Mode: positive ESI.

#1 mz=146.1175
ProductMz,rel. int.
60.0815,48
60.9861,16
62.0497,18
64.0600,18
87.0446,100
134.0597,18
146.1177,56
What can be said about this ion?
The ion is C7H16NO2+. Retention time: 736 s. CE 30.
Peak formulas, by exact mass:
146.1177 precursor
87.0446 C4H7O2+ (loss of C3H9N)
60.0815 C3H10N+ (loss of C4H6O2)

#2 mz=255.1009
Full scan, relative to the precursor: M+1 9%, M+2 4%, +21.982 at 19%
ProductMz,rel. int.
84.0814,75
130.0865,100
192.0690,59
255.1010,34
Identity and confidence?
C8H19N2O5S+; most likely C8H18N2O5S as [M+H]+. No structure assigned. Class: Carboxylic acids and derivatives. Retention time: 750 s. CE 30.
Possible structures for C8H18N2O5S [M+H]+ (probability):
NC(CCCCNCCS(=O)(=O)O)C(=O)O (in silico) 0.23
other 0.77
Peak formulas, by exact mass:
255.1010 precursor
192.0690 C7H14NO3S+ (loss of CH5NO2)
130.0865 C6H12NO2+
84.0814 C5H10N+

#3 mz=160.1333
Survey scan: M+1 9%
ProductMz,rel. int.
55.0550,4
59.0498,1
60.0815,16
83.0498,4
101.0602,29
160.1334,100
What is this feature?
The ion is C8H18NO2+. Retention time: 753 s. CE 30.
Peak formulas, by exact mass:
160.1334 precursor
101.0602 C5H9O2+ (loss of C3H9N)
83.0498 C5H7O+ (loss of C3H11NO)
60.0815 C3H10N+
55.0550 C4H7+

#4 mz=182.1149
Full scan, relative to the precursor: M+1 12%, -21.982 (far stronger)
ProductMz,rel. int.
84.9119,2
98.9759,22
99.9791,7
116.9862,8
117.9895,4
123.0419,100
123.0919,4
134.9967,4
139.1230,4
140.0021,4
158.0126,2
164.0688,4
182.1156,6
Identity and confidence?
The ion is C8H17NNaO2+. This ion alone may not settle the call. Retention time: 754 s. CE 30.
Peak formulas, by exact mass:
182.1156 precursor
123.0419 C5H8NaO2+ (loss of C3H9N)

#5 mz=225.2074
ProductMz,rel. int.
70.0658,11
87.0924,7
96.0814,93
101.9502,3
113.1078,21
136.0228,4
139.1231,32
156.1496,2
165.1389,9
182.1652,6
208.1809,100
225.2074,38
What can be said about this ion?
C12H25N4+; most likely C12H24N4 as [M+H]+. No structure assigned. Retention time: 754 s. CE 30.
Possible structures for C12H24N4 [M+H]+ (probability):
CC1CC2NC(C)NC3NC(C)CC(N1)C23 0.09
5,12-dimethyl-1,4,8,11-tetrazacyclotetradeca-4,11-diene, CC1=NCCNCCC(C)=NCCNCC1 0.09
CC1CC2NC(C)CC3NC(C)CC(N1)N32 0.04
other 0.78
Peak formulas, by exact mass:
225.2074 precursor
208.1809 C12H22N3+ (loss of NH3)
182.1652 C10H20N3+ (loss of C2H5N)
165.1389 C10H17N2+ (loss of C2H8N2)
139.1231 C8H15N2+ (loss of C4H10N2)
113.1078 C6H13N2+
96.0814 C6H10N+
87.0924 C4H11N2+
70.0658 C4H8N+

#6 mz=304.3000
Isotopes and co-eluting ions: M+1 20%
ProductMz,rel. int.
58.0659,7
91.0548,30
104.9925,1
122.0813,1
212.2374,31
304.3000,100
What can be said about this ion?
The ion is C21H38N+. Class: Benzene and substituted derivatives. Retention time: 754 s. CE 30.
Peak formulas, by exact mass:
304.3000 precursor
212.2374 C14H30N+ (loss of C7H8)
91.0548 C7H7+
58.0659 C3H8N+

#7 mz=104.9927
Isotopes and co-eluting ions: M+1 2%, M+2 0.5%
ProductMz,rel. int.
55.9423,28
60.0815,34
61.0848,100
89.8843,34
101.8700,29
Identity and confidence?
No annotation. Retention time: 772 s. CE 30.

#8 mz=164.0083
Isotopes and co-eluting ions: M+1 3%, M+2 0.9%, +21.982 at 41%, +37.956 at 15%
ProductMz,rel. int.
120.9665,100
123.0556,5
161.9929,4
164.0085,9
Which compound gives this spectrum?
C2H8NO4P, seen as [M+Na]+; assigned to Ethanolamine phosphate, NCCOP(=O)(O)O. Class: Organic phosphoric acids and derivatives. Retention time: 775 s. CE 30.
Possible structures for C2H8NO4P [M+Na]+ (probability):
Ethanolamine phosphate, NCCOP(=O)(O)O 0.94
other 0.06
Peak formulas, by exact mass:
164.0085 precursor
120.9665 H3NaO4P+ (loss of C2H5N)

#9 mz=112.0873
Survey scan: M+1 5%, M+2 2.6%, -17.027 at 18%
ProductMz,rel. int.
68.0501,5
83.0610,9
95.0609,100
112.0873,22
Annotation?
C5H9N3, seen as [M+H]+; assigned to Histamine, NCCc1c[nH]cn1. Class: Organonitrogen compounds. Retention time: 783 s. CE 30.
Possible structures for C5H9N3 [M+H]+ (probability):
Histamine, NCCc1c[nH]cn1 0.97
other 0.03
Peak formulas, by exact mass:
112.0873 precursor
95.0609 C5H7N2+ (loss of NH3)
83.0610 C4H7N2+ (loss of CH3N)
68.0501 C4H6N+ (loss of CH4N2)

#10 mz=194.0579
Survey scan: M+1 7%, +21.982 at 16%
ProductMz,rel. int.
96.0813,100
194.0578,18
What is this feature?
The ion is C6H13NO4P+. Retention time: 835 s. CE 30.
Peak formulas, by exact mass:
194.0578 precursor
96.0813 C6H10N+ (loss of H3PO4)

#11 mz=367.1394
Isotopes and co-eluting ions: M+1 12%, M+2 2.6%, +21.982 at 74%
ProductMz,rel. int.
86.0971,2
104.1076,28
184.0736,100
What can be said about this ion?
The ion is C10H29N2O8P2+. This ion alone may not settle the call. Retention time: 856 s. CE 30.
Peak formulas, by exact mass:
184.0736 C5H15NO4P+
104.1076 C5H14NO+

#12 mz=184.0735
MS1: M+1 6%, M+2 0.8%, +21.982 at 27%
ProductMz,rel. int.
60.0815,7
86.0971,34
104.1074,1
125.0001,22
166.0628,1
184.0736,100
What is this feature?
The ion is C5H15NO4P+. Retention time: 857 s. CE 30.
Peak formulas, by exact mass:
184.0736 precursor
125.0001 C2H6O4P+ (loss of C3H9N)
86.0971 C5H12N+ (loss of H3PO4)
60.0815 C3H10N+

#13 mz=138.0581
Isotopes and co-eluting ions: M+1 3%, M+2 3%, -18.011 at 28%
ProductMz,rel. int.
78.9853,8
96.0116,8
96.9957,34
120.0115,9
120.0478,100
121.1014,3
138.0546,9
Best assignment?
No confident match or formula. Retention time: 873 s. CE 30.

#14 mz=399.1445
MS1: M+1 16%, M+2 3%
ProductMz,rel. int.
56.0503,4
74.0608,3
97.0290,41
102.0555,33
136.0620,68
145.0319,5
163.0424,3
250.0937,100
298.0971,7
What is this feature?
[M+H]+ of S-adenosyl-L-methionine (C15H22N6O5S); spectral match. C[S+](CCC(N)C(=O)[O-])CC1OC(n2cnc3c(N)ncnc32)C(O)C1O. Belongs to Nucleosides, nucleotides, and analogues / 5-deoxyribonucleosides. Retention time: 876 s. CE 30.
Peak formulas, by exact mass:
298.0971 C11H16N5O3S+
250.0937 C10H12N5O3+ (piece *CC1OC(n2cnc3c(N)ncnc32)C(O)C1O)
163.0424 C6H11O3S+
145.0319 C6H9O2S+
136.0620 C5H6N5+ protonated adenine
102.0555 C4H8NO2+
97.0290 C5H5O2+
74.0608 C3H8NO+
56.0503 C3H6N+

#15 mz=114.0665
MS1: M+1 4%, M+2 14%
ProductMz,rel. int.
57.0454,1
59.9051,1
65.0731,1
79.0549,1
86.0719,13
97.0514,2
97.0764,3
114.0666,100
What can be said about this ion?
C4H8N3O+; most likely C4H7N3O as [M+H]+. No structure assigned. Retention time: 882 s. CE 30.
Possible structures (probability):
Creatinine, CN1CC(=O)NC1=N as [M+H]+ 0.35
Creatine, CN(CC(=O)O)C(=N)N as [M+H-H2O]+ 0.07
other 0.58
Peak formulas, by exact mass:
114.0666 precursor
86.0719 C3H8N3+ (loss of CO)
57.0454 C2H5N2+ (loss of C2H3NO)

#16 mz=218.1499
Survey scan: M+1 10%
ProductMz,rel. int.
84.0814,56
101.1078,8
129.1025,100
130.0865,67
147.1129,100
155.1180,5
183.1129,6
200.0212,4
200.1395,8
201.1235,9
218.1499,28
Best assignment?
The ion is C9H20N3O3+. Class: Carboxylic acids and derivatives. Retention time: 905 s. CE 30.
Peak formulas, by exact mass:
218.1499 precursor
201.1235 C9H17N2O3+ (loss of NH3)
200.1395 C9H18N3O2+ (loss of H2O)
183.1129 C9H15N2O2+ (loss of H2O + NH3)
155.1180 C8H15N2O+ (loss of CH5NO2)
147.1129 C6H15N2O2+ (loss of C3H5NO)
130.0865 C6H12NO2+ (loss of C3H8N2O)
129.1025 C6H13N2O+ (loss of C3H7NO2)
101.1078 C5H13N2+
84.0814 C5H10N+

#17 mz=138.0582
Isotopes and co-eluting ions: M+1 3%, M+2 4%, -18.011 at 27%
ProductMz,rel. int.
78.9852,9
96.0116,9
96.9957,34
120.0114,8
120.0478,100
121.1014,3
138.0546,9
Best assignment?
No annotation. Retention time: 922 s. CE 30.

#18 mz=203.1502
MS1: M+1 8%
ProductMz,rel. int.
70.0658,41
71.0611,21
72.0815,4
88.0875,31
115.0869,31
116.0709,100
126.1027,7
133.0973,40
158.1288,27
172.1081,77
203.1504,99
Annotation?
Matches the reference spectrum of Symmetric dimethylarginine. Formula C8H18N4O2, ion [M+H]+, structure CN=C(NC)NCCCC(N)C(=O)O. Alternative with the same formula: N,N-dimethylarginine (CN(C)C(N)=NCCCC(N)C(=O)O). (Carboxylic acids and derivatives). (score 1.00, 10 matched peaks). Retention time: 946 s. CE 30.
Peak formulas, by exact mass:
203.1504 precursor
172.1081 C7H14N3O2+ (loss of CH5N)
158.1288 C7H16N3O+ (loss of CH3NO)
133.0973 C5H13N2O2+ (loss of C3H6N2)
126.1027 C6H12N3+ (loss of C2H7NO2)
116.0709 C5H10NO2+ (loss of C3H9N3)
115.0869 C5H11N2O+ (loss of C3H8N2O)
88.0875 C3H10N3+
72.0815 C4H10N+
71.0611 C3H7N2+
70.0658 C4H8N+

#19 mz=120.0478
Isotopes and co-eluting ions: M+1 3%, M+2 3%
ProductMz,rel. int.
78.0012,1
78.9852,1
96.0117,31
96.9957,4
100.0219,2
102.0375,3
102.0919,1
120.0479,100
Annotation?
Unknown. Retention time: 984 s. CE 30.

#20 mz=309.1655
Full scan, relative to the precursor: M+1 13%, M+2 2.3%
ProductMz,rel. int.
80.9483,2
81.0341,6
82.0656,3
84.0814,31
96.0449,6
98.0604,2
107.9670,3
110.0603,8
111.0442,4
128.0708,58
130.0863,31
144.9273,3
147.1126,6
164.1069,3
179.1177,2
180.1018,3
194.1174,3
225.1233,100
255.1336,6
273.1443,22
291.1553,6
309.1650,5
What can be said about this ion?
fructosyl-lysine, C12H24N2O7, [M+H]+, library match (level 2). SMILES C(CCCNCC(=O)C(O)C(O)C(O)CO)C(N)C(=O)O. Compound class: Organic acids and derivatives > Carboxylic acids and derivatives. Retention time: 991 s. CE 30.
Peak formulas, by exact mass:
309.1650 precursor
291.1553 C12H23N2O6+ (loss of H2O)
225.1233 C11H17N2O3+ (loss of CH8O4)
194.1174 C11H16NO2+
180.1018 C10H14NO2+
164.1069 C10H14NO+
147.1126 C6H15N2O2+ (piece *NCCCCC(N)C(=O)O)
130.0863 C6H12NO2+ (piece *CCCCC(N)C(=O)O)
128.0708 C6H10NO2+
111.0442 C6H7O2+
110.0603 C6H8NO+
98.0604 C5H8NO+
96.0449 C5H6NO+
84.0814 C5H10N+
82.0656 C5H8N+
81.0341 C5H5O+

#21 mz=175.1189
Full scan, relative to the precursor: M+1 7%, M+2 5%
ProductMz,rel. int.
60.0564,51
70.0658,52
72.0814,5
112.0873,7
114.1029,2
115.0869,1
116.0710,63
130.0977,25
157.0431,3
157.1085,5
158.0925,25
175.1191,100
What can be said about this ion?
[M+H]+, C6H14N4O2, N=C(N)NCCCC(N)C(=O)O, Arginine [level 2] Stereochemistry is not determined. Class: Carboxylic acids and derivatives. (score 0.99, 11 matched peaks). Retention time: 1005 s. CE 30.
Peak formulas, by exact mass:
175.1191 precursor
158.0925 C6H12N3O2+ (loss of NH3)
157.1085 C6H13N4O+ (loss of H2O)
130.0977 C5H12N3O+ (loss of CH3NO)
116.0710 C5H10NO2+ (piece *CCCC(N)C(=O)O)
115.0869 C5H11N2O+ (loss of CH4N2O)
114.1029 C5H12N3+ (loss of CH3NO2)
112.0873 C5H10N3+ (loss of CH5NO2)
72.0814 C4H10N+
70.0658 C4H8N+

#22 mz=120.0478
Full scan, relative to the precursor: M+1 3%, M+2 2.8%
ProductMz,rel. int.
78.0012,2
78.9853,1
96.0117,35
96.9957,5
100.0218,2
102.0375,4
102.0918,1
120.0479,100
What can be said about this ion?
Unknown. Retention time: 1010 s. CE 30.

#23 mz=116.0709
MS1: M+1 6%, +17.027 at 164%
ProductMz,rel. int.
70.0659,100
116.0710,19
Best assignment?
C5H9NO2, seen as [M+H]+; assigned to Proline, O=C(O)C1CCCN1. Class: Carboxylic acids and derivatives. Retention time: 1036 s. CE 30.
Possible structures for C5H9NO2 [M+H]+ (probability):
Proline, O=C(O)C1CCCN1 0.92
other 0.08
Peak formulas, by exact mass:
116.0710 precursor
70.0659 C4H8N+ pyrrolinium (proline/pyrrolidine immonium)

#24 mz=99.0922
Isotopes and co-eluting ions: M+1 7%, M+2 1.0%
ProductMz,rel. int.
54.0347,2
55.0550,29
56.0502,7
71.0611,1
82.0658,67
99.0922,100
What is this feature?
The ion is C5H11N2+. Class: Organonitrogen compounds. Retention time: 1040 s. CE 30.
Possible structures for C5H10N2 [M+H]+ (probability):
5-aminopentanenitrile, N#CCCCCN 0.44
other 0.56
Peak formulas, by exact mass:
99.0922 precursor
82.0658 C5H8N+ (loss of NH3)
56.0502 C3H6N+ (loss of C2H5N)
55.0550 C4H7+ (loss of CH4N2)

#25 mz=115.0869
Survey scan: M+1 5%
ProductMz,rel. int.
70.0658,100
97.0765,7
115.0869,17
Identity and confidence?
C5H11N2O+; most likely C5H10N2O as [M+H]+. No structure assigned. Class: Carboxylic acids and derivatives. Retention time: 1042 s. CE 30.
Possible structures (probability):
3-aminopiperidin-2-one, NC1CCCNC1=O as [M+H]+ 0.43
Ornithine, NCCCC(N)C(=O)O as [M+H-H2O]+ 0.26
other 0.31
Peak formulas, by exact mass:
115.0869 precursor
97.0765 C5H9N2+ (loss of H2O)
70.0658 C4H8N+ (loss of CH3NO)

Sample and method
Source: Mus musculus
Instrument: Thermo Q Exactive HF-X Orbitrap
Extract: acetonitrile/methanol/water 4/4/2
Genotype: wild type
Treatment: fed (control)
Material: Liver
Method: HILIC positive mode
Sample: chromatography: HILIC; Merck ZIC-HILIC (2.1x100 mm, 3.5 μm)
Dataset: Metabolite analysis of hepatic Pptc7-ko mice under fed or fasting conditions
